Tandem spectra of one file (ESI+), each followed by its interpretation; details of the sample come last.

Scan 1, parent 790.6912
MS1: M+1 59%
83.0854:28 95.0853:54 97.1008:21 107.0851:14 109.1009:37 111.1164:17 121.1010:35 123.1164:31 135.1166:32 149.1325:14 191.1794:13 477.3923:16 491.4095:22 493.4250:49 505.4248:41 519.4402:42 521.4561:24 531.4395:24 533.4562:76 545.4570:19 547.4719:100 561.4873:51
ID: Fragments: 547.4719 C35H63O4+, 533.4562 C34H61O4+. Level 3: TG 46:3 | C49H88O6 | [M+NH4]+. Only the total of carbons and double bonds is known. Retention 1206 s. CE 30.

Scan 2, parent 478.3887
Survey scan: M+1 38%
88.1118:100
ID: The ion is C29H52NO4+. (p = 0.97). Retention 1206 s. CE 30.

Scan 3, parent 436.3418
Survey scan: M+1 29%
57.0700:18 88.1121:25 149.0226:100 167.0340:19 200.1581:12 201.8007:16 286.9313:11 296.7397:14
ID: The ion is C26H46NO4+. Class: Benzene and substituted derivatives. (p = 1.00). Retention 1206 s. CE 30.

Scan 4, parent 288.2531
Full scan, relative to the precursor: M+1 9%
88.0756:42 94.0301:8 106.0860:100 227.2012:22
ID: Fragment formulas: 106.0860 C4H12NO2+, 88.0756 C4H10NO+. [M+H]+ of C16H33NO3: Lauryl diethanolamide, CCCCCCCCCCCC(=O)N(CCO)CCO, or an isomer much like it. Class: Fatty Acyls. (p = 0.99). Retention 1206 s. CE 30.
Structure candidates for C16H33NO3 [M+H]+, most likely first: Lauryl diethanolamide, CCCCCCCCCCCC(=O)N(CCO)CCO: 16%; none of these: 84%

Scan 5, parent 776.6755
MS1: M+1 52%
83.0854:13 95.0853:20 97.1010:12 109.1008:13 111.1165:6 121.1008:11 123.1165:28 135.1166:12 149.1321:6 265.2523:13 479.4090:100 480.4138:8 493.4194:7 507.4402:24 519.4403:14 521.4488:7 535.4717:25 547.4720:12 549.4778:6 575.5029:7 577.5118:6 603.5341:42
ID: Tentative composition C48H90NO6+. Retention 1207 s. CE 30.

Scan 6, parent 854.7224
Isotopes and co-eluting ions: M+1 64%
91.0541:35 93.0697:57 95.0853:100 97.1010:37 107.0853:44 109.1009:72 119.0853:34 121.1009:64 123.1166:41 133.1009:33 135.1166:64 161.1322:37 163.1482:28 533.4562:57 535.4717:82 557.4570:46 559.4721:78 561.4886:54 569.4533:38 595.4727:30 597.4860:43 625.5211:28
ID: The ion is C54H96NO6+. Class: Glycerolipids. (p = 0.99). Retention 1207 s. CE 30.

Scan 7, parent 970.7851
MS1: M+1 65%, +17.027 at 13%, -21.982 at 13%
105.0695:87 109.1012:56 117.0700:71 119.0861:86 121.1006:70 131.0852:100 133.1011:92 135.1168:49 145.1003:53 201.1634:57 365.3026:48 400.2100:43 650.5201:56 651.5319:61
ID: The ion is C63H104NO6+. Class: Glycerolipids. (p = 0.99). Retention 1207 s. CE 30.

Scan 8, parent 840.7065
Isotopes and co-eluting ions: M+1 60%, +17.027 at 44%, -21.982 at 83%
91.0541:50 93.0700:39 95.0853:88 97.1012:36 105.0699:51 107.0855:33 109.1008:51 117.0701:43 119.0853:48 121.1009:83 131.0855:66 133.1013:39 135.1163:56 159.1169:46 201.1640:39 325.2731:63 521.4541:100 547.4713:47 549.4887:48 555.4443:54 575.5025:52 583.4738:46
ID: The ion is C53H94NO6+. Class: Glycerolipids. (p = 1.00). Retention 1209 s. CE 30.

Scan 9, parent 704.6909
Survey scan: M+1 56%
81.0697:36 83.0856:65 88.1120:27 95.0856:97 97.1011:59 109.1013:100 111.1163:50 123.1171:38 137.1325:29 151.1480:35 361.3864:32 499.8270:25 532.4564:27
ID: The ion is C46H90NO3+. (p = 0.96). Retention 1209 s. CE 30.

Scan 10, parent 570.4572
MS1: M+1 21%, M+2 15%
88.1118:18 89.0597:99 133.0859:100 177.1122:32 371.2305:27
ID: Ion C29H64NO9+, likely [M+NH4]+ of C29H60O9; structure open. Class: Organooxygen compounds. (p = 0.95). Retention 1209 s. CE 30.
Structure candidates for C29H60O9 [M+NH4]+, most likely first: CCCCCCCCCCCC(C)OCCOCCOCCOCCOCCOCCOCCOCCO: 26%; CCCCCCCCCCCCCOCCOCCOCCOCCOCCOCCOCCOCCO: 14%; CCCCCCCCCCC(CC)OCCOCCOCCOCCOCCOCCOCCOCCO (in silico): 4%; CCCCCCC(CCCCCC)OCCOCCOCCOCCOCCOCCOCCOCCO (in silico): 3%; none of these: 53%

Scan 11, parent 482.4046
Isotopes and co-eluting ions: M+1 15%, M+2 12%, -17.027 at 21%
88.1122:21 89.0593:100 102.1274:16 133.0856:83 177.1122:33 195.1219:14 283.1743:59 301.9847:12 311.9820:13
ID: The ion is C25H56NO7+. Class: Organooxygen compounds. (p = 0.98). Retention 1210 s. CE 30.

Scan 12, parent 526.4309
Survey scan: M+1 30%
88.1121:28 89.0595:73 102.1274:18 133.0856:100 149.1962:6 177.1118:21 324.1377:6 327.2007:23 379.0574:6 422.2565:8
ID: The ion is C27H60NO8+. Class: Organooxygen compounds. (p = 0.99). Retention 1210 s. CE 30.

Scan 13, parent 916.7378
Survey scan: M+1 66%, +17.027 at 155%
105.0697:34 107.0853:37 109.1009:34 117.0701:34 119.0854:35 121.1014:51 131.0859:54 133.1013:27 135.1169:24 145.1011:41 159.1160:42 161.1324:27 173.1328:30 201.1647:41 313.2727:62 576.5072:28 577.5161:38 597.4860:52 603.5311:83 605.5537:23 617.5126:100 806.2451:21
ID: Fragment formulas: 617.5126 C39H69O5+, 313.2727 C19H37O3+. Tentative composition C59H98NO6+. Retention 1210 s. CE 30.

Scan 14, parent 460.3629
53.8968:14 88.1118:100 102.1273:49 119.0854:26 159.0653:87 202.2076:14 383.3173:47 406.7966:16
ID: The ion is C25H50NO6+. (p = 0.96). Retention 1211 s. CE 30.

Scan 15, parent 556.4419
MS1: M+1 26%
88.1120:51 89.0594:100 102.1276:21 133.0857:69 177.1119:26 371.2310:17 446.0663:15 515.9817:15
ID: The ion is C28H62NO9+. Class: Organooxygen compounds. (p = 1.00). Retention 1212 s. CE 30.

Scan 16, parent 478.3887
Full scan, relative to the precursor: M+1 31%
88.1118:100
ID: The ion is C29H52NO4+. Class: Steroids and steroid derivatives. (p = 0.93). Retention 1212 s. CE 30.

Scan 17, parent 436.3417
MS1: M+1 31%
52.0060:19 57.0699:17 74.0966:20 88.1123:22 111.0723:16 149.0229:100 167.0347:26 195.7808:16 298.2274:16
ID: The ion is C26H46NO4+. Class: Benzene and substituted derivatives. (p = 1.00). Retention 1212 s. CE 30.

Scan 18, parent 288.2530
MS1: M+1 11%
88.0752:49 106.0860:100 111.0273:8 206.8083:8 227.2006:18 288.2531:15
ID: Main product ions: 227.2006 C14H27O2+, 106.0860 C4H12NO2+, 88.0752 C4H10NO+. [M+H]+ of C16H33NO3: Lauryl diethanolamide, CCCCCCCCCCCC(=O)N(CCO)CCO, or an isomer much like it. Class: Fatty Acyls. (p = 0.99). Retention 1212 s. CE 30.
Structure candidates for C16H33NO3 [M+H]+, most likely first: Lauryl diethanolamide, CCCCCCCCCCCC(=O)N(CCO)CCO: 16%; none of these: 84%

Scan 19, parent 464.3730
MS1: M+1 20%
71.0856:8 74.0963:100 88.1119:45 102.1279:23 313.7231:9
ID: Assigned ions: 102.1279 C6H16N+, 88.1119 C5H14N+, 74.0963 C4H12N+. The ion is C28H50NO4+. (p = 0.98). Retention 1212 s. CE 30.

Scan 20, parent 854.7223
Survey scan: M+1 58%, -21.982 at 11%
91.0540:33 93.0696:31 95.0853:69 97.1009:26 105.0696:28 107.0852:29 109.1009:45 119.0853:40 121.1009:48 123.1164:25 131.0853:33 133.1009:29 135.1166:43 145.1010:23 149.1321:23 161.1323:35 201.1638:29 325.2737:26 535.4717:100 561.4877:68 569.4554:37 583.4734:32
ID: Lipid: TG 51:6 (C54H92O6, [M+NH4]+). Only the total of carbons and double bonds is known. Retention 1213 s. CE 30.

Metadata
MS platform: Thermo Orbitrap ID-X Tribrid
This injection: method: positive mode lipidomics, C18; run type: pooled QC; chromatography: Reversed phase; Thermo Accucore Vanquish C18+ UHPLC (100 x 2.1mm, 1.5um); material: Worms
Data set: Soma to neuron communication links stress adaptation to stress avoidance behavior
